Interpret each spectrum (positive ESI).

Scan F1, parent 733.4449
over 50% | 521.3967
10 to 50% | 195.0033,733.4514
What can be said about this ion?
Not annotated. It comes off at 366 s.

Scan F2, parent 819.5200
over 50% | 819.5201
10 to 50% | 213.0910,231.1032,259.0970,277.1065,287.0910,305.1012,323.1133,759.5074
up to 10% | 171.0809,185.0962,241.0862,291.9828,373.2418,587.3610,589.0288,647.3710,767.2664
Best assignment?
Unassigned. It comes off at 379 s.

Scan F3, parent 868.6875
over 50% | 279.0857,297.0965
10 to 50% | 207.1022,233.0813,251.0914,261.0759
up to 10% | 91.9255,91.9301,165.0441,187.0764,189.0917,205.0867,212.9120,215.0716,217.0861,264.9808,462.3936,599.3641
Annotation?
Unassigned. It comes off at 440 s.

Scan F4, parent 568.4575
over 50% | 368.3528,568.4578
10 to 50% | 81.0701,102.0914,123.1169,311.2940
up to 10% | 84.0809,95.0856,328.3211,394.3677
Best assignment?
Peaks explained: 368.3528 C23H46NO2+, 311.2940 C20H39O2+. Ion formula C33H62NO6+; adduct and structure open. Likely class: Fatty Acyls. It comes off at 342 s.

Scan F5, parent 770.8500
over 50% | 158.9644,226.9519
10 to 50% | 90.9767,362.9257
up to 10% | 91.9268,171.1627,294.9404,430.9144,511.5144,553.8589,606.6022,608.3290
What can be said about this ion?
Not annotated. It comes off at 458 s.

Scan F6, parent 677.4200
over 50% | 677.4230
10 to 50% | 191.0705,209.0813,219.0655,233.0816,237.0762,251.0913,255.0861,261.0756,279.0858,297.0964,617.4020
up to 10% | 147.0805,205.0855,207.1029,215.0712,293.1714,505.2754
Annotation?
Unknown. It comes off at 359 s.

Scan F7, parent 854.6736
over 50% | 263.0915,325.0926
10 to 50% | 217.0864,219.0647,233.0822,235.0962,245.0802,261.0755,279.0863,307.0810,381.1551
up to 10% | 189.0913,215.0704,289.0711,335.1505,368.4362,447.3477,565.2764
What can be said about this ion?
Unassigned. It comes off at 396 s.

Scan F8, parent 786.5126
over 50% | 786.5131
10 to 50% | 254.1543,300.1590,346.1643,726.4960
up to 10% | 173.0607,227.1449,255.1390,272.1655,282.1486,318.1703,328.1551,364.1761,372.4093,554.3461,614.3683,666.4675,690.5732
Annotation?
No confident match or formula. It comes off at 366 s.

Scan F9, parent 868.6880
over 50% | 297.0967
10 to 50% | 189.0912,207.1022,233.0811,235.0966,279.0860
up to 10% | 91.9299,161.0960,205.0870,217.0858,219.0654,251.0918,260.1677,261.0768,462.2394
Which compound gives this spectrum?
Not annotated. It comes off at 427 s.

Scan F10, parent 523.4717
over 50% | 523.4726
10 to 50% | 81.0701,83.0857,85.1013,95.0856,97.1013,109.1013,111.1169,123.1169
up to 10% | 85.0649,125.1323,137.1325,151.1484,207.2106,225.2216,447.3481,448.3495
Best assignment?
Fragments: 109.1013 C8H13+, 95.0856 C7H11+, 83.0857 C6H11+, 81.0701 C6H9+. Best ion formula, uncertain: C33H63O4+. It comes off at 461 s.

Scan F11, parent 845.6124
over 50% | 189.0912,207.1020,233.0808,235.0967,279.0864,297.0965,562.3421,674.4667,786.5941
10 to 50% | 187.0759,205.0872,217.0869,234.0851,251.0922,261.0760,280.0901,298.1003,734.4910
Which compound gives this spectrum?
Not annotated. It comes off at 435 s.

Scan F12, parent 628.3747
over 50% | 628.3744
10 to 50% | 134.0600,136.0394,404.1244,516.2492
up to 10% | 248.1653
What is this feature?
Assigned ions: 404.1244 C22H18N3O5+, 136.0394 C7H6NO2+. [M+H]+ of Bemotrizinol (C38H49N3O5); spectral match. CCCCC(CC)COc1ccc(-c2nc(-c3ccc(OC)cc3)nc(-c3ccc(OCC(CC)CCCC)cc3O)n2)c(O)c1. Class: Benzenoids / Phenol ethers. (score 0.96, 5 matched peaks). It comes off at 411 s.

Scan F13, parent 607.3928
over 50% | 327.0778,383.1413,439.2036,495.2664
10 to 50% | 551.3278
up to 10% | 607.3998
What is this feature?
Assigned ions: 551.3278 C34H48O4P+, 495.2664 C30H40O4P+, 439.2036 C26H32O4P+, 383.1413 C22H24O4P+, 327.0778 C18H16O4P+. Ion C38H56O4P+, likely [M+H]+ of C38H55O4P; structure open. Likely class: Organic phosphoric acids and derivatives. It comes off at 459 s.
Structure candidates for C38H55O4P [M+H]+, most likely first: CC(C)(C)c1ccc(OP(=O)(Oc2ccc(C(C)(C)C)cc2C(C)(C)C)Oc2ccc(C(C)(C)C)cc2C(C)(C)C)cc1 (in silico), p=0.15; (2-tert-butylphenyl) bis(2,4-ditert-butylphenyl) phosphate, CC(C)(C)c1ccc(OP(=O)(Oc2ccccc2C(C)(C)C)Oc2ccc(C(C)(C)C)cc2C(C)(C)C)c(C(C)(C)C)c1, p=0.14; none of these, p=0.71

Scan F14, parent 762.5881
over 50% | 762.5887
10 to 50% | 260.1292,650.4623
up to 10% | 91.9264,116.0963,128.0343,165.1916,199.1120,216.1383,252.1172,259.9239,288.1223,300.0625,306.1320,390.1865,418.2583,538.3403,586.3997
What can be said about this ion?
Not annotated. It comes off at 397 s.

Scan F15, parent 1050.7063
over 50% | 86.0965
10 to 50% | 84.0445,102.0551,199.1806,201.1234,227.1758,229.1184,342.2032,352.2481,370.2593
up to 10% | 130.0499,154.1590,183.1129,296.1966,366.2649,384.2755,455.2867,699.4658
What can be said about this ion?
Main product ions: 229.1184 C10H17N2O4+, 227.1758 C12H23N2O2+, 201.1234 C9H17N2O3+, 199.1806 C11H23N2O+, 86.0965 C5H12N+, 84.0445 C4H6NO+. Ion C54H96N7O13+, likely [M+H]+ of C54H95N7O13; structure open. It comes off at 347 s.
Structure candidates for C54H95N7O13 [M+H]+, most likely first: CC(C)CCCCCCCCCC1CC(=O)NC(CCC(=O)O)C(=O)NC(CC(C)C)C(=O)NC(CC(C)C)C(=O)NC(CC(C)C)C(=O)NC(CC(=O)O)C(=O)NC(CC(C)C)C(=O)NC(CC(C)C)C(=O)O1 (in silico), p=0.19; [Ile4,7]Surfactin, CCCCCCCCCCCCC1CC(=O)NC(CCC(=O)O)C(=O)NC(CC(C)C)C(=O)NC(CC(C)C)C(=O)NC(C(C)CC)C(=O)NC(CC(=O)O)C(=O)NC(CC(C)C)C(=O)NC(C(C)CC)C(=O)O1, p=0.03; none of these, p=0.78

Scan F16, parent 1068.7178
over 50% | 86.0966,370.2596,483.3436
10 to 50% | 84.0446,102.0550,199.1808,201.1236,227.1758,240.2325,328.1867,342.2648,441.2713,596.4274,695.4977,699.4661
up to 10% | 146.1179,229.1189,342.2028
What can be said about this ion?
Peaks explained: 240.2325 C15H30NO+, 227.1758 C12H23N2O2+, 199.1808 C11H23N2O+, 86.0966 C5H12N+. Precursor ion composition C54H98N7O14+; no structure assigned. It comes off at 337 s.

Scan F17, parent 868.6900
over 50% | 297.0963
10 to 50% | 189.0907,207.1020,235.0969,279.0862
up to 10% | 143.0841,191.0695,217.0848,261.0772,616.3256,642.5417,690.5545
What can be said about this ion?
Unknown. It comes off at 423 s.

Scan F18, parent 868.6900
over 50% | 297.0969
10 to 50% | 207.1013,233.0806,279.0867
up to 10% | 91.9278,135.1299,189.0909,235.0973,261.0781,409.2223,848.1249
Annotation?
No annotation. It comes off at 434 s.

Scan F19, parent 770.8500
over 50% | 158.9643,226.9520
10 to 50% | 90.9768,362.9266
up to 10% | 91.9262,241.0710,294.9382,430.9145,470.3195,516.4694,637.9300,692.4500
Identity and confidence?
No annotation. It comes off at 439 s.

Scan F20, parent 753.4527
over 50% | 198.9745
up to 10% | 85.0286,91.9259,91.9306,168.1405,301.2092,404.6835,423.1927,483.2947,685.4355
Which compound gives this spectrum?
Not annotated. It comes off at 453 s.

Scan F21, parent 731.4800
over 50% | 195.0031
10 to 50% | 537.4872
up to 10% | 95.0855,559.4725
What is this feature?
Ion C37H73NaO10P+, likely [M+Na]+ of C37H73O10P; structure open. Likely class: Glycerophospholipids. It comes off at 374 s.

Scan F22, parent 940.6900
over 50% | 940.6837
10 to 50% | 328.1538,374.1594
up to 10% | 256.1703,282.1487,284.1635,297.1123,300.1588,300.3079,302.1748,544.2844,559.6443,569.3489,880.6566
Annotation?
No annotation. It comes off at 422 s.

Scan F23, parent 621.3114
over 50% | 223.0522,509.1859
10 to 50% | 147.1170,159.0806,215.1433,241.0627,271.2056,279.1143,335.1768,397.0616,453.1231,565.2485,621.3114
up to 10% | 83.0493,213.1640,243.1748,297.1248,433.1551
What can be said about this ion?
Fragment formulas: 509.1859 C25H35O7P2+, 453.1231 C21H27O7P2+, 279.1143 C15H20O3P+, 271.2056 C19H27O+, 223.0522 C11H12O3P+, 215.1433 C15H19O+. Ion C33H51O7P2+, likely [M+H]+ of C33H50O7P2; structure open. Likely class: Benzene and substituted derivatives. It comes off at 353 s.
Structure candidates for C33H50O7P2 [M+H]+, most likely first: CC(C)(C)c1ccc(OP2OCC3(CO2)COP(=O)(Oc2ccc(C(C)(C)C)cc2C(C)(C)C)OC3)c(C(C)(C)C)c1, p=0.30; CC(C)(C)c1ccc(OP2(=O)OCC3(CO2)COP(=O)(c2ccc(C(C)(C)C)cc2C(C)(C)C)OC3)c(C(C)(C)C)c1 (in silico), p=0.04; none of these, p=0.66

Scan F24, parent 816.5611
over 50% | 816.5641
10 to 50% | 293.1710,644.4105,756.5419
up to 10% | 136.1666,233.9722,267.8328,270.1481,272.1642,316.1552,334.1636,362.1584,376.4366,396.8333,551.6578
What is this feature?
No confident match or formula. It comes off at 378 s.

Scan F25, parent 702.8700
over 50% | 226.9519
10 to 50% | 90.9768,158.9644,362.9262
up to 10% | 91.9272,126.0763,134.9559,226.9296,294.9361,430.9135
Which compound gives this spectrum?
Not annotated. It comes off at 436 s.

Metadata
Sample origin: Bacillus subtilis
Instrument: Q Exactive
Preparation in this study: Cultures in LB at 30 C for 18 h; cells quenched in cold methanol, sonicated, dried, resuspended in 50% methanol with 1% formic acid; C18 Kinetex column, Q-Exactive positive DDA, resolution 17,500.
Sample metadata: medium: LB
Project: Bacilus subtilis fungus interaction II
MassIVE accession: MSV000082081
